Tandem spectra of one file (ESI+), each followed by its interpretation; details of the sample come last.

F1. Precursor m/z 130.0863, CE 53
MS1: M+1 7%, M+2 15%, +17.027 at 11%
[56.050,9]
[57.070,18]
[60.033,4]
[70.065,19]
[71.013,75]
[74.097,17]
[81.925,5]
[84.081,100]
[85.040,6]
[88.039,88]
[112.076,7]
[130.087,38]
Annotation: Likely formula C6H11NO2 ([M+H]+, ion C6H12NO2+). Estimated probability 0.99. tR 20.3 min.
Peak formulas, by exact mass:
- 56.050 = C3H6N+ (loss of C3H6O2)
- 57.070 = C4H9+ (loss of C2H3NO2)
- 70.065 = C4H8N+ (loss of C2H4O2)
- 71.013 = C3H3O2+ (loss of C3H9N)
- 74.097 = C4H12N+ (loss of C2O2)
- 84.081 = C5H10N+ (loss of CH2O2)
- 88.039 = C3H6NO2+ (loss of C3H6)
- 112.076 = C6H10NO+ (loss of H2O)
- 130.087 = C6H12NO2+ (precursor)
Structure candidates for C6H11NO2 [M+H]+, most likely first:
- 0.34 Pipecolic acid, O=C(O)C1CCCCN1
- 0.04 2-iminohexanoic acid, CCCCC(=N)C(=O)O
- 0.62 not listed

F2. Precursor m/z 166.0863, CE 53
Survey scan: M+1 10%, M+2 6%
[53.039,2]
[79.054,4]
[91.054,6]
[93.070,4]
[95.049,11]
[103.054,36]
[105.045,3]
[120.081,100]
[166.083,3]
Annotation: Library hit: Phenylalanine; C9H11NO2; [M+H]+; NC(Cc1ccccc1)C(=O)O. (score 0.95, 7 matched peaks). tR 20.2 min.
Peak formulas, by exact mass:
- 53.039 = C4H5+
- 79.054 = C6H7+ (piece *c1ccccc1)
- 91.054 = C7H7+ benzyl/tropylium
- 93.070 = C7H9+ (piece *Cc1ccccc1)
- 95.049 = C6H7O+ (loss of C3H5NO)
- 103.054 = C8H7+ (loss of CH5NO2)
- 120.081 = C8H10N+ phenylalanine immonium

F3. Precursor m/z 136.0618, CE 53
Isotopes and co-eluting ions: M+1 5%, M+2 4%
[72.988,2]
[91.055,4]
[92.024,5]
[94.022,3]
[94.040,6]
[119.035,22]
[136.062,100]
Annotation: The ion is C5H6N5+. Class: Imidazopyrimidines. Estimated probability 1.00. tR 20.4 min.
Peak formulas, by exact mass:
- 92.024 = C4H2N3+ (loss of CH4N2)
- 94.040 = C4H4N3+ (loss of CH2N2)
- 119.035 = C5H3N4+ (loss of NH3)
- 136.062 = C5H6N5+ (precursor)

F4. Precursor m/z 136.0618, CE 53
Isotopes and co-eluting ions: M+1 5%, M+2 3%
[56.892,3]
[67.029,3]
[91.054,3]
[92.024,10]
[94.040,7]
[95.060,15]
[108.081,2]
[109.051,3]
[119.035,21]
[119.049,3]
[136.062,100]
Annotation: The ion is C5H6N5+. Class: Imidazopyrimidines. Estimated probability 1.00. tR 20.0 min.
Peak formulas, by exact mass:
- 67.029 = C3H3N2+ (loss of C2H3N3)
- 92.024 = C4H2N3+ (loss of CH4N2)
- 94.040 = C4H4N3+ (loss of CH2N2)
- 109.051 = C4H5N4+ (loss of HCN)
- 119.035 = C5H3N4+ (loss of NH3)
- 136.062 = C5H6N5+ (precursor)

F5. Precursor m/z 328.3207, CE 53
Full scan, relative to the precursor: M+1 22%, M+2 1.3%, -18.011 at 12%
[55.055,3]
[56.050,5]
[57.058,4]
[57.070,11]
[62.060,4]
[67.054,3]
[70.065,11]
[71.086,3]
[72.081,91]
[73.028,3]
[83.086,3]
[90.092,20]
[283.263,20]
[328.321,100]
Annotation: Likely formula C20H41NO2 ([M+H]+, ion C20H42NO2+). Estimated probability 0.97. tR 20.3 min.
Peak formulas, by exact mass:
- 56.050 = C3H6N+
- 57.070 = C4H9+
- 62.060 = C2H8NO+
- 70.065 = C4H8N+
- 72.081 = C4H10N+
- 90.092 = C4H12NO+
- 283.263 = C18H35O2+ (loss of C2H7N)
- 328.321 = C20H42NO2+ (precursor)
Structure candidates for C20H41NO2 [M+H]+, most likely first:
- 0.16 2-(dimethylamino)ethyl hexadecanoate, CCCCCCCCCCCCCCCC(=O)OCCN(C)C
- 0.09 1-(dimethylamino)ethyl hexadecanoate, CCCCCCCCCCCCCCCC(=O)OC(C)N(C)C
- 0.75 not listed

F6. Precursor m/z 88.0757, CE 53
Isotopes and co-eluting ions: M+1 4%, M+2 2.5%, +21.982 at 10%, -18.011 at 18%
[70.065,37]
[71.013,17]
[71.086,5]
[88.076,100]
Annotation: Likely formula C4H9NO ([M+H]+, ion C4H10NO+). Estimated probability 0.97. tR 20.1 min.
Peak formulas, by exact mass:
- 70.065 = C4H8N+ (loss of H2O)
- 88.076 = C4H10NO+ (precursor)
Structure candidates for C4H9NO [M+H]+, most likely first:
- 0.32 2-(1-Aziridinyl)ethanol, OCCN1CC1
- 0.06 pyrrolidin-3-ol, OC1CCNC1
- 0.05 3-aminobutan-2-one, CC(=O)C(C)N
- 0.57 not listed

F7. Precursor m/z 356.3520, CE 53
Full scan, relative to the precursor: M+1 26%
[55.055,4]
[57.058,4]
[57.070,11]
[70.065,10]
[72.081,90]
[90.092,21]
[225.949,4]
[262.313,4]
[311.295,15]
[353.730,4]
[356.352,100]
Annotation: Likely formula C22H45NO2 ([M+H]+, ion C22H46NO2+). Class: Fatty Acyls. Estimated probability 0.99. tR 20.4 min.
Peak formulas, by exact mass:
- 55.055 = C4H7+
- 57.070 = C4H9+
- 70.065 = C4H8N+
- 72.081 = C4H10N+
- 90.092 = C4H12NO+
- 311.295 = C20H39O2+ (loss of C2H7N)
- 356.352 = C22H46NO2+ (precursor)
Structure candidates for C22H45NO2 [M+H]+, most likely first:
- 0.28 2-(dimethylamino)ethyl octadecanoate, CCCCCCCCCCCCCCCCCC(=O)OCCN(C)C
- 0.04 1-(dimethylamino)ethyl octadecanoate, CCCCCCCCCCCCCCCCCC(=O)OC(C)N(C)C
- 0.68 not listed

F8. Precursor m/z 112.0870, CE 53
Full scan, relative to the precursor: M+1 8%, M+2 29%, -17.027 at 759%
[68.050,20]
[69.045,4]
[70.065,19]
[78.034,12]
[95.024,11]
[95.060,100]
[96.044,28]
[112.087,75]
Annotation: The ion is C5H10N3+. Possibly formed in the source. Estimated probability 1.00. tR 20.5 min.
Peak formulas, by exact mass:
- 68.050 = C4H6N+ (loss of CH4N2)
- 69.045 = C3H5N2+ (loss of C2H5N)
- 70.065 = C4H8N+ (loss of CH2N2)
- 95.060 = C5H7N2+ (loss of NH3)
- 112.087 = C5H10N3+ (precursor)

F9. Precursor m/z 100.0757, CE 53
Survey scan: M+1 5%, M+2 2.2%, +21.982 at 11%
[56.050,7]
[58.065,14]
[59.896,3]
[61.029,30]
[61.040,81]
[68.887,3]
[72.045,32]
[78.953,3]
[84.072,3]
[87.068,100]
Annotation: The ion is C5H10NO+. Estimated probability 0.90. tR 20.5 min.
Peak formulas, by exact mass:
- 56.050 = C3H6N+ (loss of C2H4O)
- 58.065 = C3H8N+ (loss of C2H2O)
- 72.045 = C3H6NO+ (loss of C2H4)

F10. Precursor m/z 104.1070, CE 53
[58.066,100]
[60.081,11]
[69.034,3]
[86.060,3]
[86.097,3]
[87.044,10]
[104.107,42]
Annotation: The ion is C5H14NO+. Estimated probability 1.00. tR 20.3 min.
Peak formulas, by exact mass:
- 58.066 = C3H8N+ (loss of C2H6O)
- 60.081 = C3H10N+ (loss of C2H4O)
- 104.107 = C5H14NO+ (precursor)

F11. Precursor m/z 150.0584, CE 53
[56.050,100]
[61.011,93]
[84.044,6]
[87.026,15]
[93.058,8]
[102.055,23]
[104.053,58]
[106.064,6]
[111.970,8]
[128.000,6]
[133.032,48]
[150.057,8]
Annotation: Neutral formula C5H11NO2S ([M+H]+); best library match Methionine, SMILES CSCCC(N)C(=O)O. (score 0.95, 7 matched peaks). tR 20.3 min.
Peak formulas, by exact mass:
- 56.050 = C3H6N+ (loss of C2H6O2S)
- 61.011 = C2H5S+ (loss of C3H7NO2)
- 84.044 = C4H6NO+ (loss of CH6OS)
- 87.026 = C4H7S+ (loss of CH5NO2)
- 102.055 = C4H8NO2+ (loss of CH4S)
- 104.053 = C4H10NS+ (loss of CH2O2)
- 133.032 = C5H9O2S+ (loss of NH3)
- 150.057 = C5H12NO2S+ (precursor)

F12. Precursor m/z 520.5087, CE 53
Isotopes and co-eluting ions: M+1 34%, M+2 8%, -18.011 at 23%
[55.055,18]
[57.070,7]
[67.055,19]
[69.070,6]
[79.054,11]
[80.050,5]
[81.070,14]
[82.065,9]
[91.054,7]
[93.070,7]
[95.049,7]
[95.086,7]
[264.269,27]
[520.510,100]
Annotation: [M+H-H2O]+ of Cer 18:1;O2/16:0, C34H67NO3 (rule-based lipid annotation). tR 20.4 min.
Peak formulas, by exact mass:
- 55.055 = C4H7+
- 57.070 = C4H9+
- 67.055 = C5H7+
- 69.070 = C5H9+
- 79.054 = C6H7+
- 80.050 = C5H6N+
- 81.070 = C6H9+
- 82.065 = C5H8N+
- 91.054 = C7H7+
- 93.070 = C7H9+
- 95.049 = C6H7O+
- 95.086 = C7H11+
- 264.269 = C18H34N+
- 520.510 = C34H66NO2+ (precursor)

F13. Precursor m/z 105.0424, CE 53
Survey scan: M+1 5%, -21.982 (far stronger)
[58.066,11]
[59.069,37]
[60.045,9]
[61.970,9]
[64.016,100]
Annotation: The ion is C4H6N2Na+. Another ion of the same compound would help confirm this. Estimated probability 0.94. tR 20.4 min.
Peak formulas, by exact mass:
- 64.016 = C2H3NNa+ (loss of C2H3N)

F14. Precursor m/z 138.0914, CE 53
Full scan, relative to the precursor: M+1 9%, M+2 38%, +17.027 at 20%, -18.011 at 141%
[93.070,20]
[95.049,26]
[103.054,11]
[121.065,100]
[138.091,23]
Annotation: The ion is C8H12NO+. Estimated probability 1.00. tR 20.3 min.
Peak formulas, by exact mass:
- 93.070 = C7H9+ (loss of CH3NO)
- 95.049 = C6H7O+ (loss of C2H5N)
- 103.054 = C8H7+ (loss of H2O + NH3)
- 121.065 = C8H9O+ (loss of NH3)
- 138.091 = C8H12NO+ (precursor)

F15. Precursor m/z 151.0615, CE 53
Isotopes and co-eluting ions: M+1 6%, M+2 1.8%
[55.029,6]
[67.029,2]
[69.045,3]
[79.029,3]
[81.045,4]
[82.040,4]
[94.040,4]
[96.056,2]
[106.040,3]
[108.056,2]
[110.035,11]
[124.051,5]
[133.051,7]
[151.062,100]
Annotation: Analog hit: Hypoxanthine | O=c1[nH]cnc2[nH]cnc12 | [M+H]+ | delta +14.0157 | +CH2. Formula C6H6N4O, [M+H]+. The formula is firmer than the structure. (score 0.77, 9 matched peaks). tR 20.2 min.
Peak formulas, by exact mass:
- 55.029 = C2H3N2+ (loss of C4H4N2O)
- 67.029 = C3H3N2+ (loss of C3H4N2O)
- 69.045 = C3H5N2+ (loss of C3H2N2O)
- 79.029 = C4H3N2+ (loss of C2H4N2O)
- 81.045 = C4H5N2+ (loss of C2H2N2O)
- 82.040 = C3H4N3+ (loss of C3H3NO)
- 94.040 = C4H4N3+ (loss of C2H3NO)
- 96.056 = C4H6N3+ (loss of C2HNO)
- 106.040 = C5H4N3+ (loss of CH3NO)
- 108.056 = C5H6N3+ (loss of HNCO)
- 110.035 = C4H4N3O+ (loss of C2H3N)
- 124.051 = C5H6N3O+ (loss of HCN)
- 133.051 = C6H5N4+ (loss of H2O)
- 151.062 = C6H7N4O+ (precursor)

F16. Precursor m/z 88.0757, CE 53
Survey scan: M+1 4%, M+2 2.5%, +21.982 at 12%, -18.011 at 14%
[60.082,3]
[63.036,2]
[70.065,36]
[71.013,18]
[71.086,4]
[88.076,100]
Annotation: Likely formula C4H9NO ([M+H]+, ion C4H10NO+). Estimated probability 0.96. tR 20.5 min.
Peak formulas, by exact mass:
- 60.082 = C3H10N+ (loss of CO)
- 70.065 = C4H8N+ (loss of H2O)
- 88.076 = C4H10NO+ (precursor)
Structure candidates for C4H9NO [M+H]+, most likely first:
- 0.10 2-(1-Aziridinyl)ethanol, OCCN1CC1
- 0.05 Morpholine, C1COCCN1
- 0.04 pyrrolidin-3-ol, OC1CCNC1
- 0.81 not listed

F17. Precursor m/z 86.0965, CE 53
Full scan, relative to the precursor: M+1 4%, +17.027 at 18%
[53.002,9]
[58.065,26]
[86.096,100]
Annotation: The ion is C5H12N+. Possibly formed in the source. Estimated probability 0.99. tR 20.2 min.
Peak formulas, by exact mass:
- 58.065 = C3H8N+ (loss of C2H4)
- 86.096 = C5H12N+ (precursor)

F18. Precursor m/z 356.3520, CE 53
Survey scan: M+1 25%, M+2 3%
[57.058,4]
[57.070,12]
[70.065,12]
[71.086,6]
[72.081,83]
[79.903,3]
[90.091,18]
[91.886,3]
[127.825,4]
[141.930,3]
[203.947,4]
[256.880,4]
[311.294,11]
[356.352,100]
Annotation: Likely formula C22H45NO2 ([M+H]+, ion C22H46NO2+). Estimated probability 0.98. tR 20.0 min.
Peak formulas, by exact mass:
- 57.070 = C4H9+
- 70.065 = C4H8N+
- 71.086 = C5H11+
- 72.081 = C4H10N+
- 90.091 = C4H12NO+
- 311.294 = C20H39O2+ (loss of C2H7N)
- 356.352 = C22H46NO2+ (precursor)
Structure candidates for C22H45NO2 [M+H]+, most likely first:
- 0.28 2-(dimethylamino)ethyl octadecanoate, CCCCCCCCCCCCCCCCCC(=O)OCCN(C)C
- 0.04 1-(dimethylamino)ethyl octadecanoate, CCCCCCCCCCCCCCCCCC(=O)OC(C)N(C)C
- 0.68 not listed

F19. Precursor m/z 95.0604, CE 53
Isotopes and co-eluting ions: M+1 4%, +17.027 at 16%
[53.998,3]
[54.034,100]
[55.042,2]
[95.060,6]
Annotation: The ion is C5H7N2+. Estimated probability 1.00. tR 20.4 min.
Peak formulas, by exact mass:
- 54.034 = C3H4N+ (loss of C2H3N)
- 95.060 = C5H7N2+ (precursor)

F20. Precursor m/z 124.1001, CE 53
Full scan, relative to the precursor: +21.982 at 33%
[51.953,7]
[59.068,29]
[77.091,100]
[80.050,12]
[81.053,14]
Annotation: No annotation. tR 20.2 min.

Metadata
Instrument: Thermo Q Exactive Orbitrap
Run details: run type: pooled QC; treatment group: Quality Control; chromatography: HILIC; Merck SeQuant ZIC-HILIC (150 x 2.1 mm, 5 µm); material: Duodenum
Title: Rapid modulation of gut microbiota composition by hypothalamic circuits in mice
